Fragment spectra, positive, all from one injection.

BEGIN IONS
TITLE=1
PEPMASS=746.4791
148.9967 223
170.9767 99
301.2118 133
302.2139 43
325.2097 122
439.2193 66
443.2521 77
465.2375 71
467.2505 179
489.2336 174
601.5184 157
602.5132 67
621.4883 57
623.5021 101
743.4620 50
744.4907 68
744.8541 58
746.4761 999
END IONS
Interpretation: Not annotated. Retention time: 732 s.

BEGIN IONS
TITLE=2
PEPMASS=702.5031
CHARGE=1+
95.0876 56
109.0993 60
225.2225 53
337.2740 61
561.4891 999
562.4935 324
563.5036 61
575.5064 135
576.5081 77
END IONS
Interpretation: Fragments are those of a phosphatidylethanolamine. Mass fits PE 33:2, C38H72NO8P, as [M+H]+. Retention time: 760 s.
Peaks: m/z 575.5064 C37H67O4+ | m/z 563.5036 C36H67O4+ | m/z 561.4891 C36H65O4+ | m/z 337.2740 C21H37O3+ | m/z 225.2225 C15H29O+ | m/z 109.0993 C8H13+

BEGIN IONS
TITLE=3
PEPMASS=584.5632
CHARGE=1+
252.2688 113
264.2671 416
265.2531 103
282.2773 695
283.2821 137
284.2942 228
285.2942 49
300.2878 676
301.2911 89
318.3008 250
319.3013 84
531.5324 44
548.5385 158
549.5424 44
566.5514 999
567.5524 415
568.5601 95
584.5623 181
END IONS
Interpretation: Tentative: Cer 36:0;O3 (C36H73NO4, [M+H]+). (ceramide). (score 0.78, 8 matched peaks). Retention time: 698 s.
Peaks: m/z 584.5623 precursor | m/z 566.5514 C36H72NO3+ (loss of H2O) | m/z 548.5385 C36H70NO2+ (loss of 2 H2O) | m/z 318.3008 C18H40NO3+ | m/z 300.2878 C18H38NO2+ | m/z 284.2942 C18H38NO+ | m/z 282.2773 C18H36NO+ | m/z 265.2531 C18H33O+ | m/z 264.2671 C18H34N+ | m/z 252.2688 C17H34N+

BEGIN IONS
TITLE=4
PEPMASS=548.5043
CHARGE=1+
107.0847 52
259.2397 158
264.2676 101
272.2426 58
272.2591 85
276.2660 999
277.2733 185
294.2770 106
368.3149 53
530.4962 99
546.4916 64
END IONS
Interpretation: Composition C35H66NO3+; not identified further. Class: Sphingolipids. (p = 0.99). Retention time: 652 s.
Peaks: m/z 530.4962 C35H64NO2+ (loss of H2O) | m/z 368.3149 C22H42NO3+ | m/z 294.2770 C19H36NO+ | m/z 276.2660 C19H34N+ | m/z 272.2591 C16H34NO2+ | m/z 264.2676 C18H34N+ | m/z 259.2397 C19H31+ | m/z 107.0847 C8H11+

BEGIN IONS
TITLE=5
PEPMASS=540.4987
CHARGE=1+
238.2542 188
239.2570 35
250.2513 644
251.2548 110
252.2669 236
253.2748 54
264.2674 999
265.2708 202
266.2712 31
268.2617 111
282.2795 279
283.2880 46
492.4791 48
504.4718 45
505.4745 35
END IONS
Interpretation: Composition C33H66NO4+; not identified further. (p = 1.00). Retention time: 644 s.
Peaks: m/z 504.4718 C33H62NO2+ (loss of 2 H2O) | m/z 492.4791 C32H62NO2+ (loss of CH4O2) | m/z 282.2795 C18H36NO+ | m/z 268.2617 C17H34NO+ | m/z 264.2674 C18H34N+ | m/z 252.2669 C17H34N+ | m/z 250.2513 C17H32N+ | m/z 238.2542 C16H32N+

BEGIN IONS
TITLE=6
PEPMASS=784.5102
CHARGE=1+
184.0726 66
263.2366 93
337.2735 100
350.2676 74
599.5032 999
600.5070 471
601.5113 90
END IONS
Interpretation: phosphatidylserine; PS 36:4; C42H74NO10P; [M+H]+. Retention time: 788 s.
Peaks: m/z 599.5032 C39H67O4+ | m/z 350.2676 C21H36NO3+ | m/z 337.2735 C21H37O3+ | m/z 263.2366 C18H31O+

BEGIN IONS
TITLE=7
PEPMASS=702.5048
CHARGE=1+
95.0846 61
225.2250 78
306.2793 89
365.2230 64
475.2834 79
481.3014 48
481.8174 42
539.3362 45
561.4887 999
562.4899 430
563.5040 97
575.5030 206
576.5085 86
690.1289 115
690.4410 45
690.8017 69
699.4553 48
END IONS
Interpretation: phosphatidylethanolamine; PE 33:2; C38H72NO8P; [M+H]+. Retention time: 730 s.
Peaks: m/z 575.5030 C37H67O4+ | m/z 563.5040 C36H67O4+ | m/z 561.4887 C36H65O4+ | m/z 475.2834 C24H44O7P+ | m/z 306.2793 C20H36NO+ | m/z 95.0846 C7H11+

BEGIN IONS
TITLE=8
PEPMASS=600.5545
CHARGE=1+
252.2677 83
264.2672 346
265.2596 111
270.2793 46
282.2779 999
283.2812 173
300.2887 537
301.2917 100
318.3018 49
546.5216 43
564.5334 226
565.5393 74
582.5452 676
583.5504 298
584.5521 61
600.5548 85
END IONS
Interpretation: Ion C36H74NO5+, likely [M+H]+ of C36H73NO5; structure open. (p = 0.97). Retention time: 674 s.
Peaks: m/z 600.5548 precursor | m/z 582.5452 C36H72NO4+ (loss of H2O) | m/z 564.5334 C36H70NO3+ (loss of 2 H2O) | m/z 546.5216 C36H68NO2+ (loss of 3 H2O) | m/z 318.3018 C18H40NO3+ | m/z 300.2887 C18H38NO2+ | m/z 282.2779 C18H36NO+ | m/z 270.2793 C17H36NO+ | m/z 264.2672 C18H34N+ | m/z 252.2677 C17H34N+

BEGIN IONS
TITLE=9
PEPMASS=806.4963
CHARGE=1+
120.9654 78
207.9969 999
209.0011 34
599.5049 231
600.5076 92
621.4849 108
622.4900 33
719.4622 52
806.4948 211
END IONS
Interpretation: Ion C42H74NNaO10P+, likely [M+Na]+ of C42H74NO10P; structure open. Class: Glycerophospholipids. (p = 0.96). Retention time: 791 s.
Peaks: m/z 806.4948 precursor | m/z 599.5049 C39H67O4+ | m/z 207.9969 C3H8NNaO6P+

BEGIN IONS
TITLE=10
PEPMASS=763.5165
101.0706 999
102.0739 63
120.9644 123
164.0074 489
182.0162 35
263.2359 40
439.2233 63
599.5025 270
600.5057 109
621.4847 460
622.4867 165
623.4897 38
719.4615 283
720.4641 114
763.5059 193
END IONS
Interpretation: Not annotated. Retention time: 709 s.

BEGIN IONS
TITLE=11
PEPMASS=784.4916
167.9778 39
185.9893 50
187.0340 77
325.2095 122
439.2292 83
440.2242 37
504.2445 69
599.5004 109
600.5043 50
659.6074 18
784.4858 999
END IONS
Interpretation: No annotation. Retention time: 702 s.

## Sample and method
Source given for the study: food metagenome
MS platform: maXis
Sample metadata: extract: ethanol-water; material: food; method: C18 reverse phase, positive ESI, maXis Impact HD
Title: GFOP - Food - Plate1-26;28
Tags: Food, Global FoodOmics, GFOP, Beverage
Repository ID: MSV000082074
